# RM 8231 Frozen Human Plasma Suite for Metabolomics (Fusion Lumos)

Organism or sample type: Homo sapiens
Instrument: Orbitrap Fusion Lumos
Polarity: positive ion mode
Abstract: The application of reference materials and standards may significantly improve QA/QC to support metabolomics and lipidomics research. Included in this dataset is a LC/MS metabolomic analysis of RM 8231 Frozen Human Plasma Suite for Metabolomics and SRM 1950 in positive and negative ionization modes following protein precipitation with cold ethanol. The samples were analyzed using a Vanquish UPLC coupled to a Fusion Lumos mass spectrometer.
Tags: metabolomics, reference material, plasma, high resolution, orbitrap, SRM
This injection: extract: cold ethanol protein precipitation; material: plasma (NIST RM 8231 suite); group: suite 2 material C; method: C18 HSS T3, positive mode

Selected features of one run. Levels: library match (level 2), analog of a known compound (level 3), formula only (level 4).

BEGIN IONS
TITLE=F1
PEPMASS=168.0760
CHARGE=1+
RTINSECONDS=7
55.9340 59
56.0491 11 C3H6N+
67.0536 12 C5H7+
69.0442 41 C3H5N2+ (C4H5NO2 lost)
73.9444 11
80.0488 11 C5H6N+ (C2H4N2O2 lost)
84.9590 27
91.9548 38
94.0644 38 C6H8N+ (CH2N2O2 lost)
98.0593 10 C5H8NO+ (C2H2N2O lost)
112.0860 33 C5H10N3+ (C2O2 lost)
114.0655 15 C4H8N3O+ (C3H2O lost)
119.9494 17
122.0593 27
126.0542 21 C6H8NO2+ (CH2N2 lost)
140.0809 100 C6H10N3O+ (CO lost)
150.0540 27
168.0775 27 C7H10N3O2+ precursor
END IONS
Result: The ion is C7H10N3O2+. Another ion of the same compound would help confirm this.

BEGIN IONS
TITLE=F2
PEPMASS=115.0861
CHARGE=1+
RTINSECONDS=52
55.0174 20 C3H3O+ (C2H8N2 lost)
55.0539 5 C4H7+ (CH4N2O lost)
59.0487 22 C3H7O+ (C2H4N2 lost)
65.0381 7
69.0329 14 C4H5O+ (CH6N2 lost)
69.0692 7
70.0646 100 C4H8N+ (CH3NO lost)
87.0070 6
87.0434 16
89.0378 14
97.0752 5 C5H9N2+ (H2O lost)
115.0855 5 C5H11N2O+ precursor
END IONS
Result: Likely formula C5H10N2O ([M+H]+, ion C5H11N2O+). Class: Carboxylic acids and derivatives.
Candidates, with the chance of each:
  3-aminopiperidin-2-one, NC1CCCNC1=O as [M+H]+, p=0.10
  Ornithine, NCCCC(N)C(=O)O as [M+H-H2O]+, p=0.05
  something else, p=0.85

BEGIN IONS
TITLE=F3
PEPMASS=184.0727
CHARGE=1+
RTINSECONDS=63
60.0806 20 C3H10N+
71.0728 13
86.0962 100 C5H12N+ (C2H3KO2 lost)
98.9839 29 C2H4KO2+ (C5H11N lost)
104.1069 5 C5H14NO+ (C2HKO lost)
124.9996 80 C4H6KO2+ (C3H9N lost)
125.0207 13
184.0734 42 C7H15KNO2+ precursor
END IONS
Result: The ion is C7H15KNO2+. Another ion of the same compound would help confirm this.

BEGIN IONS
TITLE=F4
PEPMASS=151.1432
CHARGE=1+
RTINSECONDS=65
58.0647 10 C3H8N+ (C3H11NO2 lost)
59.0725 24
76.0751 100 C3H10NO+ (C3H9NO lost)
110.0341 5
END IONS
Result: The ion is C6H19N2O2+. Class: Organonitrogen compounds.

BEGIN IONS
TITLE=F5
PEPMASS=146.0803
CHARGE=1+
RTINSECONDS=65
82.0644 71 C5H8N+ (CH2O2 + H2O lost)
98.0705 6
100.0749 100 C5H10NO+ (CH2O2 lost)
146.0802 19 C6H12NO3+ precursor
END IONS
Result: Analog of 4-Methoxy-1-methylpyrrolidine-2-carboxylic acid (COC1CC(C(=O)O)N(C)C1); mass difference -14.0157, -CH2. That gives C6H11NO3 ([M+H]+). Likely change: one CH2 fewer (demethylated form or lower homolog). The formula is firmer than the structure.

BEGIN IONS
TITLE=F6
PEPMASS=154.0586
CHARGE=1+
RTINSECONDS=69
56.9644 4
80.0489 4
83.0723 5
108.0800 8
126.0905 6
136.0473 100 C4H7N3NaO+ (H2O lost)
136.0741 4
END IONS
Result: The ion is C4H9N3NaO2+. Class: Carboxylic acids and derivatives.
Candidates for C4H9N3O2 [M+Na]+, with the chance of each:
  Creatine, CN(CC(=O)O)C(=N)N, p=0.38
  2-carbamimidamidopropanoic acid, CC(NC(=N)N)C(=O)O, p=0.07
  something else, p=0.55

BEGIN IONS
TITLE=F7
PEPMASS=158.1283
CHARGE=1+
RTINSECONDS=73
55.0539 9 C4H7+
56.0490 11 C3H6N+
56.9645 6
58.0647 32 C3H8N+
67.0538 6 C5H7+ (C2H9N3O lost)
68.0489 8 C4H6N+ (C3H10N2O lost)
69.0331 9 C4H5O+ (C3H11N3 lost)
70.0646 32 C4H8N+ (C3H8N2O lost)
71.0486 11 C4H7O+ (C3H9N3 lost)
81.0329 6 C5H5O+ (C2H11N3 lost)
83.0485 6 C5H7O+ (C2H9N3 lost)
84.0437 17 C4H6NO+ (C3H10N2 lost)
84.0801 100 C5H10N+ (C2H6N2O lost)
98.0591 22 C5H8NO+ (C2H8N2 lost)
112.0748 76 C6H10NO+ (CH6N2 lost)
112.1113 6
130.0644 7
143.0719 11
END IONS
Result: The ion is C7H16N3O+. Possibly formed in the source.

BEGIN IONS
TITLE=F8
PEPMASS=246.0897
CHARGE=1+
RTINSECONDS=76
57.0330 7 C3H5O+
60.0803 46 C3H10N+
67.0411 48
73.0279 4 C3H5O2+
82.0282 5 C4H4NO+
84.0801 9 C5H10N+
98.0052 6 C4H4NS+
114.0654 100 C4H8N3O+
125.0160 63 C5H5N2S+
143.0265 80 C5H7N2OS+
156.1009 4 C8H14NO2+ (CH2N2OS lost)
159.0215 5 C5H7N2O2S+ (C4H9NO lost)
184.0893 5 C8H14N3S+ (CH2O3 lost)
187.0158 4 C6H7N2O3S+ (C3H9N lost)
202.1000 25 C8H16N3OS+ (CO2 lost)
228.0816 4
246.0930 33
END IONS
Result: Likely formula C9H16N3O3S ([M]+, ion C9H16N3O3S+).
Candidates, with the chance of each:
  C[N+](C)(C)C(C(=O)[O-])C(O)c1c[nH]c(=S)[nH]1 as [M]+, p=0.18
  C[N+](C)(C)C(Cc1cnc(SO)[nH]1)C(=O)O as [M]+, p=0.06
  something else, p=0.76

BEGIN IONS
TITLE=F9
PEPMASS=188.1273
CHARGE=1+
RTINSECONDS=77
56.9644 9
58.0646 56 C3H8N+
70.0645 17 C4H8N+
72.0438 9 C3H6NO+
72.0802 11 C4H10N+
82.0521 8
82.0643 15 C5H8N+
84.0437 8 C4H6NO+
86.0593 8 C4H8NO+
100.0748 46 C5H10NO+ (C4H8O2 lost)
109.0629 10
114.0904 73 C6H12NO+ (C3H6O2 lost)
128.0696 76 C6H10NO2+ (C3H8O lost)
142.0852 64 C7H12NO2+ (C2H6O lost)
160.0967 10 C7H14NO3+ (C2H4 lost)
170.0801 14
171.1481 17
188.1269 100 C9H18NO3+ precursor
END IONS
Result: The ion is C9H18NO3+.

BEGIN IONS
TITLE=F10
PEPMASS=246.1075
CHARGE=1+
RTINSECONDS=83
84.0801 16 C5H10N+
114.0654 100 C4H8N3O+
228.1221 5
246.1079 5 C9H16N3O5+ precursor
END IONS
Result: The ion is C9H16N3O5+.

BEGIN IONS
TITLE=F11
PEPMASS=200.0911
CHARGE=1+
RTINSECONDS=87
55.0175 25 C3H3O+
56.0490 38 C3H6N+
56.9644 66
58.0647 85 C3H8N+
70.0647 65 C4H8N+
83.0598 26
84.0801 71 C5H10N+
84.9590 49
98.9745 56
116.9852 25
122.0588 26 C7H8NO+ (C2H6O3 lost)
126.0904 54 C7H12NO+ (C2H2O3 lost)
128.1065 24 C7H14NO+ (C2O3 lost)
146.0803 77 C6H12NO3+ (C3H2O lost)
154.0857 64 C8H12NO2+ (CH2O2 lost)
154.1219 28
182.1169 31
200.0905 100 C9H14NO4+ precursor
END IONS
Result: The ion is C9H14NO4+.

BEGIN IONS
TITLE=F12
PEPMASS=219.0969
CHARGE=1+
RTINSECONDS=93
56.0491 5 C3H6N+
84.0437 100 C4H6NO+
84.0802 5 C5H10N+
90.0542 41 C3H8NO2+
93.0693 6
95.0485 5
107.0849 4
121.1003 6
128.0699 5 C6H10NO2+ (C2H5NO3 lost)
130.0490 20 C5H8NO3+ (C3H7NO2 lost)
156.0646 31 C7H10NO3+ (CH5NO2 lost)
202.0700 7 C8H12NO5+ (NH3 lost)
203.1421 10
END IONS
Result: C8H14N2O5, [M+H]+: Gamma-Glutamylalanine or an isomer (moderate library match). CC(NC(=O)CCC(N)C(=O)O)C(=O)O. Class: Organic acids and derivatives > Carboxylic acids and derivatives.

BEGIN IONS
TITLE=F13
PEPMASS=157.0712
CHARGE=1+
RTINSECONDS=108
55.0287 12 C2H3N2+
55.0539 10
56.9645 13
69.0442 5 C3H5N2+ (C2H4N2O2 lost)
69.0694 5
70.0395 10
72.0551 58
83.0486 6
98.0344 7 C3H4N3O+ (C2H5NO lost)
100.0499 5 C3H6N3O+ (C2H3NO lost)
102.0657 18 C3H8N3O+ (C2HNO lost)
126.0294 9 C4H4N3O2+ (CH5N lost)
128.0614 6
129.0766 17 C4H9N4O+ (CO lost)
130.9812 11
131.0183 5
142.0770 10
157.0716 100 C5H9N4O2+ precursor
END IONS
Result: The ion is C5H9N4O2+. Possibly formed in the source.

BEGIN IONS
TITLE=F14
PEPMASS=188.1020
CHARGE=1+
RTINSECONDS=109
55.0538 6 C4H7+
56.0491 11 C3H6N+
56.9644 54
57.0331 6 C3H5O+
57.0694 14 C4H9+
60.0552 15
67.0537 20 C5H7+
70.0646 6 C4H8N+
84.0801 100 C5H10N+
85.0641 27 C5H9O+
114.0543 7 C5H8NO2+ (C2H6N2O lost)
142.0851 5
144.1125 5 C6H14N3O+ (CO2 lost)
188.1029 7 C7H14N3O3+ precursor
END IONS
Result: The ion is C7H14N3O3+.

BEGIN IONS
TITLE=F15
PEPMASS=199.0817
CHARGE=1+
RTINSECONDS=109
55.0287 5 C2H3N2+
55.0538 7 C4H7+
56.9643 6
69.0442 7 C3H5N2+
69.0693 5 C5H9+
71.0486 8 C4H7O+
72.0551 9
74.0958 11
83.0598 22 C4H7N2+
96.0549 5 C4H6N3+
124.0498 41 C5H6N3O+ (C2H5NO2 lost)
129.0652 22 C5H9N2O2+ (C2H2N2O lost)
130.9808 5
138.0654 15 C6H8N3O+ (CH3NO2 lost)
142.0603 16 C5H8N3O2+ (C2H3NO lost)
153.0623 8
157.0711 58 C5H9N4O2+ (C2H2O lost)
181.0711 100 C7H9N4O2+ (H2O lost)
END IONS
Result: Likely formula C7H10N4O3 ([M+H]+, ion C7H11N4O3+). Class: Organonitrogen compounds.
Candidates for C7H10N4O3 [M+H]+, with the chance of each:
  5-Acetylamino-6-amino-3-methyluracil, CC(=O)Nc1c(N)[nH]c(=O)n(C)c1=O, p=0.30
  6-amino-5[N-methylformylamino]-1-methyluracil, CC(=O)Nc1c(O)nc(=O)n(C)c1N, p=0.05
  2-hydroxy-1,7-dimethyl-3,9-dihydro-2H-purine-6,8-dione, CN1C(=O)c2c([nH]c(=O)n2C)NC1O, p=0.04
  something else, p=0.61

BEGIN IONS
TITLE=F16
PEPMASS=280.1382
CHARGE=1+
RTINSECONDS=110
69.0332 8 C4H5O+
72.0804 56 C4H10N+
84.0804 27 C5H10N+
85.0279 10 C4H5O2+
87.0311 7
97.0279 11 C5H5O2+
102.0908 10 C5H12NO+
114.0909 11 C6H12NO+
118.0857 32 C5H12NO2+
127.0385 14 C6H7O3+
130.0857 22 C6H12NO2+
143.0572 9
161.0676 9
198.1118 25 C10H16NO3+ (CH6O4 lost)
216.1224 100 C10H18NO4+ (CH2O2 + H2O lost)
234.1329 11 C10H20NO5+ (CH2O2 lost)
244.1172 58 C11H18NO5+ (2 H2O lost)
262.1278 63
END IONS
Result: Likely formula C11H21NO7 ([M+H]+, ion C11H22NO7+). Class: Carboxylic acids and derivatives.
Candidates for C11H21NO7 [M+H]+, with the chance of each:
  CC(C)C(NCC(=O)C(O)C(O)C(O)CO)C(=O)O, p=0.22
  N-(1-Deoxy-1-fructosyl)valine, CC(C)C(NCC1(O)OC(CO)C(O)C1O)C(=O)O, p=0.20
  N-(1-deoxy-fructopyranos-1-yl)-valine betaine, CC(C)C(NCC1(O)OCC(O)C(O)C1O)C(=O)O, p=0.19
  CC(C)C(NC(C=O)C(O)C(O)C(O)CO)C(=O)O, p=0.08
  something else, p=0.31

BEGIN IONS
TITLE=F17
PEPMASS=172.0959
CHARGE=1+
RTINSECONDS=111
55.0538 44 C4H7+
56.0492 16 C3H6N+
58.0647 100 C3H8N+
68.0489 43 C4H6N+
70.0646 25 C4H8N+
72.0802 24 C4H10N+
82.0645 18 C5H8N+ (C3H6O3 lost)
84.0436 26 C4H6NO+ (C4H8O2 lost)
84.0802 24 C5H10N+ (C3H4O3 lost)
98.0958 54 C6H12N+ (C2H2O3 lost)
108.0415 28
112.0749 28 C6H10NO+ (C2H4O2 lost)
114.0542 46 C5H8NO2+ (C3H6O lost)
114.0905 17 C6H12NO+ (C2H2O2 lost)
126.0907 58 C7H12NO+ (CH2O2 lost)
126.1269 22
144.0473 16
172.0962 49 C8H14NO3+ precursor
END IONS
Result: Likely formula C8H13NO3 ([M+H]+, ion C8H14NO3+).

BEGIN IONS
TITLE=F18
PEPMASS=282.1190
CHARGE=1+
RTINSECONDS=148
134.0959 16 C9H12N+
150.0769 100 C6H8N5+
267.9988 6
END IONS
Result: The ion is C11H16N5O4+. Class: Purine nucleosides.

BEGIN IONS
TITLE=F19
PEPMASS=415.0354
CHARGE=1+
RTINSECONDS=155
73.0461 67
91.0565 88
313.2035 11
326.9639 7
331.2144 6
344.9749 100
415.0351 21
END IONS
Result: No annotation.

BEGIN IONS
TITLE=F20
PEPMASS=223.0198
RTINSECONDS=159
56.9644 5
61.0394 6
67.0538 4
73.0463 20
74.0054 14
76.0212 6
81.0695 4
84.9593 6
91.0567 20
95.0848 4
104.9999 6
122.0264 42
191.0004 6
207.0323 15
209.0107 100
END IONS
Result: No annotation.
